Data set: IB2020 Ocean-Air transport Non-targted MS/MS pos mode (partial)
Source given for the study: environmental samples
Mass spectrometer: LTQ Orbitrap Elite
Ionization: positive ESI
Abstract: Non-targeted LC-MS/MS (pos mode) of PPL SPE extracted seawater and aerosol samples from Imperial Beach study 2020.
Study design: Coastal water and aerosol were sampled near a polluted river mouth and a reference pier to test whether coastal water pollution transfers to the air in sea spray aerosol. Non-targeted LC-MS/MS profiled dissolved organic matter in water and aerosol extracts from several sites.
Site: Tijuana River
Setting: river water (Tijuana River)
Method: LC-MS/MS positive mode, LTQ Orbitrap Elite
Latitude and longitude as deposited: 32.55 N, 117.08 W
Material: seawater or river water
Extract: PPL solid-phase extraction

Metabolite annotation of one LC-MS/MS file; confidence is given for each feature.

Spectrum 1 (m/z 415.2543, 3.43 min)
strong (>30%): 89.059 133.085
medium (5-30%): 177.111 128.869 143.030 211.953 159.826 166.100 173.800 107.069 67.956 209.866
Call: Nonaethylene glycol, OCCOCCOCCOCCOCCOCCOCCOCCOCCO or a close isomer (C18H38O10, [M+H]+). Class: Organooxygen compounds.
Fragment ions: 177.111: C8H17O4+; 133.085: C6H13O3+; 107.069: C4H11O3+; 89.059: C4H9O2+
Structure candidates for C18H38O10 [M+H]+, most likely first: Nonaethylene glycol, OCCOCCOCCOCCOCCOCCOCCOCCOCCO: 45%; something else: 55%

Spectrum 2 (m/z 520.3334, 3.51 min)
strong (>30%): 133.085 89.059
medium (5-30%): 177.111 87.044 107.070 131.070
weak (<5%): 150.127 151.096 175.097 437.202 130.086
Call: [M+NH4]+ of C22H46O12. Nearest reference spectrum undecaethylene glycol, OCCOCCOCCOCCOCCOCCOCCOCCOCCOCCOCCO; the fit is partial, so an isomer is as likely. Class: Organic oxygen compounds / Organooxygen compounds.
Fragment ions: 177.111: C8H17O4+; 133.085: C6H13O3+; 131.070: C6H11O3+; 89.059: C4H9O2+; 87.044: C4H7O2+

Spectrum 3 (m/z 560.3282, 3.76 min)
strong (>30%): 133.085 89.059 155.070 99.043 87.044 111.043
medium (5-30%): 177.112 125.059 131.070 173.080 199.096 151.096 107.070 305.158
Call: Ion C24H50NO13+, likely [M+NH4]+ of C24H46O13; structure open.
Fragment ions: 305.158: C14H25O7+; 199.096: C10H15O4+; 177.112: C8H17O4+; 173.080: C8H13O4+; 155.070: C8H11O3+; 151.096: C6H15O4+; 133.085: C6H13O3+; 131.070: C6H11O3+; 125.059: C7H9O2+; 111.043: C6H7O2+; 107.070: C4H11O3+; 99.043: C5H7O2+; 89.059: C4H9O2+; 87.044: C4H7O2+

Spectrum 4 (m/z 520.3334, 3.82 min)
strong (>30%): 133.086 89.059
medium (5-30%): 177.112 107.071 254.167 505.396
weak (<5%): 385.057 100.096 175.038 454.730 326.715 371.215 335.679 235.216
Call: [M+NH4]+ of C22H46O12: undecaethylene glycol, OCCOCCOCCOCCOCCOCCOCCOCCOCCOCCOCCO.
Fragment ions: 177.112: C8H17O4+; 175.038: C10H7O3+; 133.086: C6H13O3+; 107.071: C4H11O3+; 89.059: C4H9O2+
Structure candidates for C22H46O12 [M+NH4]+, most likely first: undecaethylene glycol, OCCOCCOCCOCCOCCOCCOCCOCCOCCOCCOCCO: 92%; something else: 8%

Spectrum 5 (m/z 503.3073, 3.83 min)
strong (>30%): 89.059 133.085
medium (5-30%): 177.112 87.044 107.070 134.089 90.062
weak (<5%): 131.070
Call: Putatively undecaethylene glycol (C22H46O12, [M+H]+): OCCOCCOCCOCCOCCOCCOCCOCCOCCOCCOCCO A positional isomer or stereoisomer could give the same spectrum. Compound class: Organic oxygen compounds / Organooxygen compounds.
Fragment ions: 177.112: C8H17O4+; 133.085: C6H13O3+; 131.070: C6H11O3+; 107.070: C4H11O3+; 89.059: C4H9O2+; 87.044: C4H7O2+

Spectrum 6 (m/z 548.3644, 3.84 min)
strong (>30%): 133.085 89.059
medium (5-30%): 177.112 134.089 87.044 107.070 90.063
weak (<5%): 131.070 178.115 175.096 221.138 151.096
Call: Ion C24H54NO12+, likely [M+NH4]+ of C24H50O12; structure open. Class: Organooxygen compounds.
Fragment ions: 177.112: C8H17O4+; 133.085: C6H13O3+; 131.070: C6H11O3+; 107.070: C4H11O3+; 89.059: C4H9O2+; 87.044: C4H7O2+
Structure candidates for C24H50O12 [M+NH4]+, most likely first: CCOCCOCCOCCOCCOCCOCCOCCOCCOCCOCCOCCO (in silico): 13%; something else: 87%

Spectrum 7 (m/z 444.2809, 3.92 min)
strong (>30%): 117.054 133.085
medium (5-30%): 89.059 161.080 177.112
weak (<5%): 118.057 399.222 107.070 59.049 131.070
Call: Ion C19H42NO10+, likely [M+NH4]+ of C19H38O10; structure open.
Fragment ions: 177.112: C8H17O4+; 161.080: C7H13O4+; 133.085: C6H13O3+; 117.054: C5H9O3+; 89.059: C4H9O2+
Structure candidates for C19H38O10 [M+NH4]+, most likely first: CCOC(=O)CCOCCOCCOCCOCCOCCOCCOCCO: 30%; CCOCCOCCOCCOCCOCCOCCOCCOCC(=O)OC: 22%; something else: 48%

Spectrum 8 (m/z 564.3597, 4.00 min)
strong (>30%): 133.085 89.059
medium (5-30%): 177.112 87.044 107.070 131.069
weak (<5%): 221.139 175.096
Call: Tentative: dodecaethylene glycol (C24H50O13, [M+NH4]+), OCCOCCOCCOCCOCCOCCOCCOCCOCCOCCOCCOCCO, or a close isomer.
Fragment ions: 177.112: C8H17O4+; 175.096: C8H15O4+; 133.085: C6H13O3+; 131.069: C6H11O3+; 89.059: C4H9O2+; 87.044: C4H7O2+

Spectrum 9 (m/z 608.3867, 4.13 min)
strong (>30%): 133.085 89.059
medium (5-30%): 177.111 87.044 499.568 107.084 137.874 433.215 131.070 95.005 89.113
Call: [M+NH4]+ of C26H54O14: HO-PEG13-OH, OCCOCCOCCOCCOCCOCCOCCOCCOCCOCCOCCOCCOCCO. Class: Organooxygen compounds.
Fragment ions: 177.111: C8H17O4+; 133.085: C6H13O3+; 131.070: C6H11O3+; 89.059: C4H9O2+; 87.044: C4H7O2+
Structure candidates for C26H54O14 [M+NH4]+, most likely first: HO-PEG13-OH, OCCOCCOCCOCCOCCOCCOCCOCCOCCOCCOCCOCCOCCO: 95%; something else: 5%

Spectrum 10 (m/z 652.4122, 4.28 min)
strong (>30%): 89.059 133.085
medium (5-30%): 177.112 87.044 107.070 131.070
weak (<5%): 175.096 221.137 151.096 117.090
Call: Tentative: HO-PEG14-OH (C28H58O15, [M+NH4]+), C(COCCOCCOCCOCCOCCO)OCCOCCOCCOCCOCCOCCOCCOCCO, or a close isomer.
Fragment ions: 221.137: C10H21O5+; 177.112: C8H17O4+; 175.096: C8H15O4+; 133.085: C6H13O3+; 131.070: C6H11O3+; 117.090: C6H13O2+; 89.059: C4H9O2+; 87.044: C4H7O2+

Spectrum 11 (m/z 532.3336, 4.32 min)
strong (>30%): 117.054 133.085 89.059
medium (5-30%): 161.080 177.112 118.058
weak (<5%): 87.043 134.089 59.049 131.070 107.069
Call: Ion C23H50NO12+, likely [M+NH4]+ of C23H46O12; structure open. Class: Carboxylic acids and derivatives.
Fragment ions: 177.112: C8H17O4+; 161.080: C7H13O4+; 133.085: C6H13O3+; 117.054: C5H9O3+; 89.059: C4H9O2+; 87.043: C4H7O2+
Structure candidates for C23H46O12 [M+NH4]+, most likely first: CCOCCOCCOCCOCCOCCOCCOCCOCCOCCOCC(=O)OC: 30%; CCOC(=O)CCOCCOCCOCCOCCOCCOCCOCCOCCOCCO: 8%; something else: 62%

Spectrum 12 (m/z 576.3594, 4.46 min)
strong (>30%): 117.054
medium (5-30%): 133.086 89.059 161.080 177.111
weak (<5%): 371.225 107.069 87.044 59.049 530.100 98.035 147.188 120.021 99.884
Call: Ion C25H54NO13+, likely [M+NH4]+ of C25H50O13; structure open. Class: Carboxylic acids and derivatives.
Fragment ions: 177.111: C8H17O4+; 161.080: C7H13O4+; 133.086: C6H13O3+; 117.054: C5H9O3+; 89.059: C4H9O2+
Structure candidates for C25H50O13 [M+NH4]+, most likely first: CCOCCOCCOCCOCCOCCOCCOCCOCCOCCOCCOCC(=O)OC: 29%; CCOC(=O)CCOCCOCCOCCOCCOCCOCCOCCOCCOCCOCCO: 6%; something else: 65%

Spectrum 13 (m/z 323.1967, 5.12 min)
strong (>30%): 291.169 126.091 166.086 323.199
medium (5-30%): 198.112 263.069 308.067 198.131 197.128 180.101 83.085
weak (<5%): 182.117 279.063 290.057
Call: Ion C17H27N2O4+, likely [M+H]+ of C17H26N2O4; structure open.
Fragment ions: 291.169: C16H23N2O3+ loss of CH4O; 198.112: C10H16NO3+; 197.128: C10H17N2O2+; 180.101: C10H14NO2+; 166.086: C9H12NO2+; 126.091: C7H12NO+; 83.085: C6H11+

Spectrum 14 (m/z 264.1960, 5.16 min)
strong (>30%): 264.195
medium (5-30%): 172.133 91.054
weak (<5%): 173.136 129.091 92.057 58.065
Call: Ion C16H26NO2+, likely [M]+ of C16H26NO2; structure open.
Fragment ions: 264.195: C16H26NO2+ precursor; 172.133: C9H18NO2+ loss of C7H8; 129.091: C7H13O2+; 91.054: C7H7+
Structure candidates, most likely first: COC(=O)CCCCC[N+](C)(C)Cc1ccccc1 as [M]+ (in silico): 21%; methyl 6-[benzyl(ethyl)amino]hexanoate, CCN(CCCCCC(=O)OC)Cc1ccccc1 as [M+H]+: 9%; something else: 70%

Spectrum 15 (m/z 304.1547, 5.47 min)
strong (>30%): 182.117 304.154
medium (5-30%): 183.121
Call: Putatively Cocaine (C17H21NO4, [M+H]+): COC(=O)C1C(OC(=O)c2ccccc2)CC2CCC1N2C Stereochemistry is not determined.
Fragment ions: 304.154: C17H22NO4+ precursor; 182.117: C10H16NO2+

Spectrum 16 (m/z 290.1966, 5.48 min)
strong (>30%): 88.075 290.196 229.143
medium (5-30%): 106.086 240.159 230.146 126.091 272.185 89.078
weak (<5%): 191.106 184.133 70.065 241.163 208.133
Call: Ion C14H28NO5+, likely [M+H]+ of C14H27NO5; structure open.
Fragment ions: 290.196: C14H28NO5+ precursor; 272.185: C14H26NO4+ loss of H2O; 240.159: C13H22NO3+ loss of CH6O2; 229.143: C12H21O4+ loss of C2H7NO; 191.106: C12H15O2+ loss of C2H13NO3; 184.133: C10H18NO2+; 126.091: C7H12NO+; 106.086: C4H12NO2+; 88.075: C4H10NO+; 70.065: C4H8N+
Structure candidates for C14H27NO5 [M+H]+, most likely first: O=C(O)CCCCCCCCC(=O)OCCNCCO (in silico): 11%; something else: 89%

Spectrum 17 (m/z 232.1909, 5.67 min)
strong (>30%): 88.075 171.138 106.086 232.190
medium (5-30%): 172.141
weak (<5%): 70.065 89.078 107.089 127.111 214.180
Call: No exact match. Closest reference: Lauryl diethanolamide, CCCCCCCCCCCC(=O)N(CCO)CCO ([M+H]+ 288.2533), shifted by -56.0626 (-C4H8). Ion C12H26NO3+, neutral C12H25NO3. Likely change: C4H8 fewer (shorter chain). The formula is firmer than the structure.
Fragment ions: 232.190: C12H26NO3+ precursor; 214.180: C12H24NO2+ loss of H2O; 171.138: C10H19O2+ loss of C2H7NO; 127.111: C8H15O+; 106.086: C4H12NO2+; 88.075: C4H10NO+; 70.065: C4H8N+

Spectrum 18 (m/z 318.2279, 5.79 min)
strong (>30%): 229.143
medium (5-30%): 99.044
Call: Composition C16H32NO5+; not identified further. This ion alone may not settle the call.
Fragment ions: 229.143: C12H21O4+ loss of C4H11NO; 99.044: C5H7O2+

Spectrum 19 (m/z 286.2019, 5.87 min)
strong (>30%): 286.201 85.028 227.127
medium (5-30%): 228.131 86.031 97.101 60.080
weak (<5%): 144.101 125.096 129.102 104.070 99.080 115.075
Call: Lipid: CAR 8:1 (C15H27NO4, [M+H]+).
Fragment ions: 286.201: C15H28NO4+ precursor; 227.127: C12H19O4+ loss of C3H9N; 144.101: C7H14NO2+; 125.096: C8H13O+; 97.101: C7H13+; 85.028: C4H5O2+; 60.080: C3H10N+

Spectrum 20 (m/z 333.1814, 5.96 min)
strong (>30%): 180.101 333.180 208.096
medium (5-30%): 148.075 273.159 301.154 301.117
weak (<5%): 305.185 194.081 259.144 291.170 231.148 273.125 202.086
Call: Ion C18H25N2O4+, likely [M+H]+ of C18H24N2O4; structure open.
Fragment ions: 333.180: C18H25N2O4+ precursor; 301.154: C17H21N2O3+ loss of CH4O; 273.159: C16H21N2O2+ loss of C2H4O2; 208.096: C11H14NO3+; 180.101: C10H14NO2+; 148.075: C9H10NO+

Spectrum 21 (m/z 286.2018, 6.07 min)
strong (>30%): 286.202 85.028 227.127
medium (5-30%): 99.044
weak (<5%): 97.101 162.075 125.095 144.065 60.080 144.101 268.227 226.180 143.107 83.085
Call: [M+H]+ of CAR 8:1, C15H27NO4 (rule-based lipid annotation).
Fragment ions: 286.202: C15H28NO4+ precursor; 227.127: C12H19O4+ loss of C3H9N; 162.075: C6H12NO4+; 144.101: C7H14NO2+; 144.065: C6H10NO3+; 125.095: C8H13O+; 99.044: C5H7O2+; 97.101: C7H13+; 85.028: C4H5O2+; 60.080: C3H10N+

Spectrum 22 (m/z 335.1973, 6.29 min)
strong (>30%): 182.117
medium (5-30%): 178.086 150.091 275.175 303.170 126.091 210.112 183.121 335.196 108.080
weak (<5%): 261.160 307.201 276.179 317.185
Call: Composition C18H27N2O4+; not identified further.
Fragment ions: 335.196: C18H27N2O4+ precursor; 307.201: C17H27N2O3+ loss of CO; 303.170: C17H23N2O3+ loss of CH4O; 275.175: C16H23N2O2+ loss of C2H4O2; 261.160: C15H21N2O2+ loss of C3H6O2; 210.112: C11H16NO3+; 182.117: C10H16NO2+; 178.086: C10H12NO2+; 150.091: C9H12NO+; 126.091: C7H12NO+; 108.080: C7H10N+

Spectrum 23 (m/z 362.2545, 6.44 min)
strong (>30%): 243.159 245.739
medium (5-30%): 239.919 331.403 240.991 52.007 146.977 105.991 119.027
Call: Unknown.

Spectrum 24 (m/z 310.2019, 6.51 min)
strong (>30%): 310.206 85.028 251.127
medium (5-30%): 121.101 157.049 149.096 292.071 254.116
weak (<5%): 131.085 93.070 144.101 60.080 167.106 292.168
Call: Lipid: CAR 10:3 (C17H27NO4, [M+H]+). Double-bond position and branching are not determined.
Fragment ions: 251.127: C14H19O4+ loss of C3H9N; 167.106: C10H15O2+; 157.049: C7H9O4+; 149.096: C10H13O+; 144.101: C7H14NO2+; 131.085: C10H11+; 121.101: C9H13+; 93.070: C7H9+; 85.028: C4H5O2+; 60.080: C3H10N+

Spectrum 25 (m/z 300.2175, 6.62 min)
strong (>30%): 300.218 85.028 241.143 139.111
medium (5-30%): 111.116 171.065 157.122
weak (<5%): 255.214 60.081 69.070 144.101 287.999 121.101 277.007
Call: acylcarnitine; CAR 9:1; C16H29NO4; [M+H]+. The chain is known only by its carbons and double bonds.
Fragment ions: 300.218: C16H30NO4+ precursor; 241.143: C13H21O4+ loss of C3H9N; 171.065: C8H11O4+; 157.122: C9H17O2+; 144.101: C7H14NO2+; 139.111: C9H15O+; 111.116: C8H15+; 85.028: C4H5O2+; 69.070: C5H9+; 60.081: C3H10N+

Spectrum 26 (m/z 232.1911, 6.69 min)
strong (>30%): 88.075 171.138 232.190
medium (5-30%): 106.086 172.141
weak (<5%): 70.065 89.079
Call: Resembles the [M+H]+ spectrum of Lauryl diethanolamide (CCCCCCCCCCCC(=O)N(CCO)CCO, m/z 288.2533); the precursor differs by -C4H8. That gives C12H25NO3 ([M+H]+). Probably C4H8 fewer (shorter chain); the site is not known. The link is tentative.
Fragment ions: 232.190: C12H26NO3+ precursor; 171.138: C10H19O2+ loss of C2H7NO; 106.086: C4H12NO2+; 88.075: C4H10NO+; 70.065: C4H8N+

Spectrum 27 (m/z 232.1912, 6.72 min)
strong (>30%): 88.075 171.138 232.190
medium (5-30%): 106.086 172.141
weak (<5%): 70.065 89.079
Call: Level 3: related to the [M+H]+ ion of Lauryl diethanolamide, CCCCCCCCCCCC(=O)N(CCO)CCO, with -C4H8 (-56.0626 Da). That gives C12H25NO3 ([M+H]+). Suggests C4H8 fewer (shorter chain). The link is tentative.
Fragment ions: 232.190: C12H26NO3+ precursor; 171.138: C10H19O2+ loss of C2H7NO; 106.086: C4H12NO2+; 88.075: C4H10NO+; 70.065: C4H8N+

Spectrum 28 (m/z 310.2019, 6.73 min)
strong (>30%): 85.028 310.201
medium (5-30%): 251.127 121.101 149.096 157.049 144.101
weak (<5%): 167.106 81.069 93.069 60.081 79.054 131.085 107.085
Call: [M+H]+ of CAR 10:3, C17H27NO4 (rule-based lipid annotation).
Fragment ions: 310.201: C17H28NO4+ precursor; 251.127: C14H19O4+ loss of C3H9N; 167.106: C10H15O2+; 157.049: C7H9O4+; 149.096: C10H13O+; 144.101: C7H14NO2+; 121.101: C9H13+; 93.069: C7H9+; 85.028: C4H5O2+; 81.069: C6H9+

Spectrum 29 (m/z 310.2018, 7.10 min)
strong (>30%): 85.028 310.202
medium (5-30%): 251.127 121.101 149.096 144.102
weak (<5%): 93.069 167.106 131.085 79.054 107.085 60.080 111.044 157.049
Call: Lipid: CAR 10:3 (C17H27NO4, [M+H]+). The chain is known only by its carbons and double bonds.
Fragment ions: 310.202: C17H28NO4+ precursor; 251.127: C14H19O4+ loss of C3H9N; 167.106: C10H15O2+; 149.096: C10H13O+; 144.102: C7H14NO2+; 121.101: C9H13+; 93.069: C7H9+; 85.028: C4H5O2+

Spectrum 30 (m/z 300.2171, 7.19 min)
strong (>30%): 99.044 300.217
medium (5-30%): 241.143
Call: Composition C16H30NO4+; not identified further. Class: Fatty Acyls.
Fragment ions: 300.217: C16H30NO4+ precursor; 241.143: C13H21O4+ loss of C3H9N; 99.044: C5H7O2+
Structure candidates for C16H30NO4 [M]+, most likely first: [4-carboxy-3-[(E)-oct-2-enoyl]oxybutyl]-trimethylazanium, CCCCCC=CC(=O)OC(CC[N+](C)(C)C)CC(=O)O: 24%; something else: 76%

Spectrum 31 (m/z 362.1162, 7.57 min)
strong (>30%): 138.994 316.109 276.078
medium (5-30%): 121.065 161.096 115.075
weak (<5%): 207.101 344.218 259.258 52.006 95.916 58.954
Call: [M+H]+, C19H20ClNO4, CC(C)(Oc1ccc(CCNC(=O)c2ccc(Cl)cc2)cc1)C(=O)O, bezafibrate [level 2]. (Benzenoids > Benzene and substituted derivatives).
Fragment ions: 316.109: C18H19ClNO2+ loss of CH2O2; 276.078: C15H15ClNO2+ loss of C4H6O2; 207.101: C12H15O3+; 161.096: C11H13O+; 138.994: C7H4ClO+; 121.065: C8H9O+

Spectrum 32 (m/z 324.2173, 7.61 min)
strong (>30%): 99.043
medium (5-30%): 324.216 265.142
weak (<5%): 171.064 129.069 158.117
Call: Composition C18H30NO4+; not identified further.
Fragment ions: 324.216: C18H30NO4+ precursor; 265.142: C15H21O4+ loss of C3H9N; 99.043: C5H7O2+

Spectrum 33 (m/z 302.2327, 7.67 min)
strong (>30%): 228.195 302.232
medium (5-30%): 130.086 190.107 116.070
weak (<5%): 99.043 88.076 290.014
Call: Composition C16H32NO4+; not identified further.
Fragment ions: 302.232: C16H32NO4+ precursor; 228.195: C13H26NO2+ loss of C3H6O2; 190.107: C8H16NO4+; 130.086: C6H12NO2+; 116.070: C5H10NO2+; 99.043: C5H7O2+
